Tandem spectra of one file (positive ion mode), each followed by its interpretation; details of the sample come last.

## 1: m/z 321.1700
* pico m/z 81.0701, int. 64 [C6H9+]
* pico m/z 85.0649, int. 27 [C5H9O+]
* pico m/z 95.0492, int. 26 [C6H7O+]
* pico m/z 99.0440, int. 81 [C5H7O2+]
* pico m/z 109.0649, int. 33 [C7H9O+]
* pico m/z 119.0855, int. 54 [C9H11+]
* pico m/z 123.0804, int. 55 [C8H11O+]
* pico m/z 135.0805, int. 29 [C9H11O+]
* pico m/z 303.1602, int. 31 [C18H23O4+ (H2O lost)]
* pico m/z 321.1673, int. 999 [C18H25O5+ precursor]
Assignment: Best ion formula, uncertain: C18H25O5+. Estimated probability 0.81. RT 166 s.

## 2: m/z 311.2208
* pico m/z 67.0546, int. 262 [C5H7+]
* pico m/z 71.0858, int. 518 [C5H11+]
* pico m/z 81.0701, int. 252 [C6H9+]
* pico m/z 95.0855, int. 345 [C7H11+]
* pico m/z 99.0804, int. 420 [C6H11O+]
* pico m/z 109.1013, int. 316 [C8H13+]
* pico m/z 139.1116, int. 375 [C9H15O+]
* pico m/z 151.1118, int. 338 [C10H15O+]
* pico m/z 275.1999, int. 346
* pico m/z 293.2104, int. 999 [C18H29O3+ (H2O lost)]
Assignment: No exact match. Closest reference: FA 18:3;O ([M+H]+ 295.2268), shifted by +15.9949 (+O). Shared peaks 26, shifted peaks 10. Likely C18H30O4, observed as [M+H]+. Probably an extra oxygen (hydroxylated or oxidized form); the site is not known. Treat the relationship as a lead only. RT 191 s.

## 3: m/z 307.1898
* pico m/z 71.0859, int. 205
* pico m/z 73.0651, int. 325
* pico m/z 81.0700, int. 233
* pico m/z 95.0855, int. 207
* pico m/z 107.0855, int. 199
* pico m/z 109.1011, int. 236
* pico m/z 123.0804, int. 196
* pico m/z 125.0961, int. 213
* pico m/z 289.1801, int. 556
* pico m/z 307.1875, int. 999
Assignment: Unknown. RT 214 s.

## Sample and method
Instrument: Q Exactive
Run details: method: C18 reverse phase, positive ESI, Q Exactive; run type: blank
